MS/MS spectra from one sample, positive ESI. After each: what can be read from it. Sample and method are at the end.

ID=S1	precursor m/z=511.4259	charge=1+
160.076=100% <C10H10NO+>
159.091=70% <C10H11N2+>
177.103=54% <C10H13N2O+>
493.415=17% <C33H53N2O+ (H2O lost)>
161.079=13%
511.426=12% <precursor>
130.064=9% <C9H8N+>
178.106=8%
132.081=8% <C9H10N+>
494.418=6%
148.075=3% <C9H10NO+>
132.044=3% <C8H6NO+>
131.070=2%
508.576=2%
142.066=2% <C10H8N+>
335.331=2% <C23H43O+>
109.101=2% <C8H13+>
95.084=2%
495.423=1%
118.067=1%
173.107=1%
509.587=1%
//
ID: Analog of FA 24:1 amide of serotonin; mass difference -14.0157, -CH2. That gives C33H54N2O2 ([M+H]+). Probably one CH2 fewer (demethylated form or lower homolog); the site is not known. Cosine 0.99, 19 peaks. Retention time: 10.3 min.

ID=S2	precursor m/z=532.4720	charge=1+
137.060=100% <C8H9O2+>
154.086=34% <C8H12NO2+>
532.472=10% <precursor>
138.063=8%
155.089=4%
262.254=4%
119.049=3% <C8H7O+>
396.419=2% <C26H54NO+>
91.054=2% <C7H7+>
121.065=2%
529.469=2%
160.078=1%
178.104=1%
426.802=1%
123.044=1%
95.086=1%
85.100=1%
//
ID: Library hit: CCCCCCCCCCCCCCCCCCCCCCCCCC(=O)NCCc1ccc(O)c(O)c1; C34H61NO3; [M+H]+. Chain isomers are possible. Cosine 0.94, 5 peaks. Retention time: 11.1 min.

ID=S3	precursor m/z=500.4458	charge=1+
121.065=100% <C8H9O+>
500.446=38% <precursor>
138.091=34% <C8H12NO+>
137.059=17% <C8H9O2+>
122.067=8%
154.086=4% <C8H12NO2+>
103.055=4%
497.576=3%
497.282=2%
95.085=2%
93.069=1%
136.071=1%
91.056=1%
//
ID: Composition C33H58NO2+; not identified further. Class: Phenols. Estimated probability 1.00. Retention time: 10.5 min.

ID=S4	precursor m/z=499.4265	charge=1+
160.076=100% <C10H10NO+>
159.091=60% <C10H11N2+>
177.102=45% <C10H13N2O+>
161.079=13%
481.415=12% <C32H53N2O+ (H2O lost)>
132.081=9% <C9H10N+>
130.065=9% <C9H8N+>
499.426=8% <precursor>
178.105=6%
496.571=5%
148.076=5% <C9H10NO+>
132.045=4% <C8H6NO+>
482.419=4%
142.064=2% <C10H8N+>
131.064=1%
497.576=1%
340.356=1%
483.416=1%
134.058=1%
118.064=1% <C8H8N+>
//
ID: [M+H]+, C32H54N2O2, CCCCCCCCCCCCCCCCCCCCCC(=O)NCCc1c[nH]c2ccc(O)cc12, N-behenoyl-5-hydroxytryptamide [level 2] Chain, branch and double-bond positions are not determined. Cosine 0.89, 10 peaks. Retention time: 10.6 min.

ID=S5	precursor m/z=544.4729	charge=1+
137.059=100% <C8H9O2+>
154.086=46% <C8H12NO2+>
544.472=19% <precursor>
138.063=9%
155.089=5%
119.049=2% <C8H7O+>
91.053=2% <C7H7+>
152.071=1% <C8H10NO2+>
391.390=1%
//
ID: C35H61NO3, seen as [M+H]+: FA 27:1 amide of dopamine. Belongs to N-acyl amide. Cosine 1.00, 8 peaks. Retention time: 10.7 min.

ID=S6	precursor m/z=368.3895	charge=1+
368.389=100% <precursor>
144.138=23% <C8H18NO+>
145.141=3%
366.374=2%
256.263=1% <C16H34NO+>
95.085=1% <C7H11+>
102.093=1%
97.101=1% <C7H13+>
88.074=1%
//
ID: Likely formula C24H49NO ([M+H]+, ion C24H50NO+). Estimated probability 0.98. Retention time: 10.4 min.
Structure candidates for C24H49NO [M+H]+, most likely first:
  N-hexadecyloctanamide, CCCCCCCCCCCCCCCCNC(=O)CCCCCCC (45%)
  other (55%)

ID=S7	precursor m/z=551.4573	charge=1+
160.076=100% <C10H10NO+>
159.092=76% <C10H11N2+>
177.102=65% <C10H13N2O+>
533.448=20% <C36H57N2O+ (H2O lost)>
551.457=19% <precursor>
161.078=11%
534.450=9%
130.065=7% <C9H8N+>
132.080=6% <C9H10N+>
178.105=6%
148.074=4%
132.044=3% <C8H6NO+>
375.361=2% <C26H47O+>
142.064=2% <C10H8N+>
109.101=2% <C8H13+>
535.451=2%
95.085=1% <C7H11+>
123.116=1% <C9H15+>
134.059=1%
153.017=1%
//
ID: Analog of FA 24:1 amide of serotonin; mass difference +26.0157, +C2H2. Ion C36H59N2O2+, neutral C36H58N2O2. Reads as C2H2 more (two carbons and a double bond). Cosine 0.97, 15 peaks. Retention time: 10.8 min.

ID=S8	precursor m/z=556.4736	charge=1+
137.059=100% <C8H9O2+>
154.086=46% <C8H12NO2+>
556.475=13% <precursor>
138.063=8%
155.089=3%
262.254=3%
536.502=3%
280.263=2% <C18H34NO+>
152.071=2% <C8H10NO2+>
95.085=2% <C7H11+>
123.118=2%
119.050=2% <C8H7O+>
298.275=2%
91.054=1% <C7H7+>
537.509=1%
109.100=1%
403.395=1%
139.066=1%
81.069=1% <C6H9+>
//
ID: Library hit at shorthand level: FA 28:2 amide of dopamine | C36H61NO3 | [M+H]+. Double-bond position and branching are not determined. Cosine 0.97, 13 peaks. Retention time: 10.6 min.

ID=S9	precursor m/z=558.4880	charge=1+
137.059=100% <C8H9O2+>
154.086=44% <C8H12NO2+>
558.488=15% <precursor>
138.063=9%
155.089=4%
119.049=2% <C8H7O+>
152.070=2% <C8H10NO2+>
405.409=1% <C28H53O+>
91.054=1% <C7H7+>
//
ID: Lipid FA 28:1 amide of dopamine (C36H63NO3, [M+H]+), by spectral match. Belongs to N-acyl amide. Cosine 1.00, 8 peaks. Retention time: 11.1 min.

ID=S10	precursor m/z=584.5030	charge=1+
137.060=100% <C8H9O2+>
154.086=47% <C8H12NO2+>
584.504=17% <precursor>
138.063=9%
152.070=5% <C8H10NO2+>
155.089=5%
431.427=2%
119.050=2% <C8H7O+>
123.117=2% <C9H15+>
95.085=2% <C7H11+>
109.102=1% <C8H13+>
91.053=1% <C7H7+>
//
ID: C38H65NO3, seen as [M+H]+: FA 30:2 amide of dopamine. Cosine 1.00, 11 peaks. Retention time: 11.1 min.

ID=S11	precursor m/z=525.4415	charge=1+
160.076=100% <C10H10NO+>
159.092=73% <C10H11N2+>
177.102=54% <C10H13N2O+>
507.431=18% <C34H55N2O+ (H2O lost)>
525.442=15% <precursor>
161.079=12%
132.080=10% <C9H10N+>
178.105=7%
130.065=7% <C9H8N+>
508.435=7%
522.599=6%
148.075=5% <C9H10NO+>
132.045=4% <C8H6NO+>
349.348=4%
523.600=3%
142.065=3% <C10H8N+>
509.436=1%
118.065=1% <C8H8N+>
350.347=1%
131.067=1%
109.101=1% <C8H13+>
//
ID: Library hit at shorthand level: FA 24:1 amide of serotonin | C34H56N2O2 | [M+H]+. The chain is known only by its carbons and double bonds. Belongs to N-acyl amide. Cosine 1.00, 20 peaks. Retention time: 10.7 min.

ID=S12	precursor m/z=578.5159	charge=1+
560.501=100% <C36H66NO3+ (H2O lost)>
280.263=60% <C18H34NO+>
262.252=59% <C18H32N+>
298.274=58% <C18H36NO2+>
561.507=42%
316.283=31% <C18H38NO3+>
142.938=26%
578.514=23% <precursor>
542.492=21% <C36H64NO2+ (2 H2O lost)>
299.279=16%
263.247=14%
281.266=13%
95.085=10% <C7H11+>
543.496=10%
109.100=8% <C8H13+>
123.115=7%
250.255=7%
264.238=7%
245.225=7%
133.101=7% <C10H13+>
562.511=7%
317.286=7%
537.298=6%
107.084=5%
119.087=4%
121.102=4% <C9H13+>
251.237=4% <C17H31O+>
282.274=4%
322.275=4% <C20H36NO2+>
147.119=4%
60.045=3%
83.086=3%
135.116=3%
81.068=3%
111.080=3%
175.151=3%
//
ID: Composition C36H68NO4+; not identified further. Estimated probability 1.00. Retention time: 10.4 min.

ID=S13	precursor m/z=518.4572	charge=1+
137.059=100% <C8H9O2+>
154.086=35% <C8H12NO2+>
518.456=10% <precursor>
138.063=9%
155.089=3%
119.049=2% <C8H7O+>
91.053=1%
382.406=1%
//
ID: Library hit: Oc1cc(CCNC(=O)CCCCCCCCCCCCCCCCCCCCCCCC)ccc1O; C33H59NO3; [M+H]+. Chain, branch and double-bond positions are not determined. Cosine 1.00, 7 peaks. Retention time: 10.7 min.

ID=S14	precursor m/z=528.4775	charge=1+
121.065=100% <C8H9O+>
137.060=62% <C8H9O2+>
528.477=49% <precursor>
138.092=37% <C8H12NO+>
154.086=22% <C8H12NO2+>
122.068=8%
139.093=3%
138.067=3%
396.421=3%
109.100=1%
91.054=1%
93.072=1%
97.102=1%
152.070=1%
123.115=1%
391.392=1%
103.055=1%
//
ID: Composition C35H62NO2+; not identified further. Estimated probability 1.00. Retention time: 11.0 min.

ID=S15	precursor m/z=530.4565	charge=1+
137.059=100% <C8H9O2+>
154.086=36% <C8H12NO2+>
530.455=14% <precursor>
138.062=9%
155.090=3%
119.050=2% <C8H7O+>
91.055=1% <C7H7+>
152.069=1%
//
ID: [M+H]+ of FA 26:1 amide of dopamine, C34H59NO3; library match, given at the level the spectrum supports. The chain is known only by its carbons and double bonds. Class: N-acyl amide. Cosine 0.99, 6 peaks. Retention time: 10.6 min.

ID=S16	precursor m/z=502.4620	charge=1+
121.065=100% <C8H9O+>
502.462=38% <precursor>
138.091=26% <C8H12NO+>
122.068=12%
382.402=3%
103.055=3% <C8H7+>
95.087=2%
139.094=2%
85.101=2% <C6H13+>
93.072=2%
408.421=1%
//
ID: Level 2: N-[2-(4-hydroxyphenyl)ethyl]pentacosanamide | C33H59NO2 | [M+H]+ | CCCCCCCCCCCCCCCCCCCCCCCCC(=O)NCCc1ccc(O)cc1 Branching and double-bond position are not determined by this spectrum. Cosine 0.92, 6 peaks. Retention time: 11.0 min.

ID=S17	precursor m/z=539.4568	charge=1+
160.076=100% <C10H10NO+>
159.091=82% <C10H11N2+>
177.102=64% <C10H13N2O+>
539.456=24% <precursor>
521.446=22% <C35H57N2O+ (H2O lost)>
161.078=11%
178.105=9%
522.450=9%
130.065=9% <C9H8N+>
132.081=7% <C9H10N+>
363.362=5% <C25H47O+>
132.045=3% <C8H6NO+>
148.074=3%
523.451=2%
536.614=2%
142.063=2%
282.279=2%
364.366=2%
537.617=1%
345.354=1%
97.102=1%
//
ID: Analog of FA 26:1 amide of serotonin; mass difference -14.0157, -CH2. Ion C35H59N2O2+, neutral C35H58N2O2. Suggests one CH2 fewer (demethylated form or lower homolog). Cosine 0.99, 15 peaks. Retention time: 10.8 min.

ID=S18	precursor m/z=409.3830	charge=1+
409.383=100% <precursor>
149.132=59% <C11H17+>
147.116=51% <C11H15+>
135.117=50% <C10H15+>
121.101=49% <C9H13+>
161.133=44% <C12H17+>
189.164=42% <C14H21+>
107.086=41% <C8H11+>
159.117=40% <C12H15+>
133.100=40% <C10H13+>
201.164=39% <C15H21+>
109.101=37% <C8H13+>
175.148=36% <C13H19+>
123.115=35%
215.182=35%
203.179=34% <C15H23+>
173.133=33%
137.133=31% <C10H17+>
163.148=29% <C12H19+>
187.150=29%
95.086=29% <C7H11+>
145.102=27% <C11H13+>
119.086=27% <C9H11+>
271.242=27% <C20H31+>
325.289=25% <C24H37+ (C6H12 lost)>
217.195=24% <C16H25+>
213.164=24% <C16H21+>
177.162=23%
191.177=19%
367.335=19% <C27H43+ (C3H6 lost)>
81.070=19% <C6H9+>
327.306=16%
353.318=16%
243.210=16% <C18H27+>
229.197=14%
241.196=14%
//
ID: Composition C30H49+; not identified further. Estimated probability 0.99. Retention time: 10.7 min.

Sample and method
Source given for the study: food metagenome
Mass spectrometer: maXis
This injection: method: C18 reverse phase UHPLC, ESI positive, Bruker maXis impact HD; extract: ethanol-water (19:1); setting: solid material, frozen; material: Amaranth_Flakes; food category: food_source_plant
Project: GFOP - Food - Beverage - Data set 1
Repository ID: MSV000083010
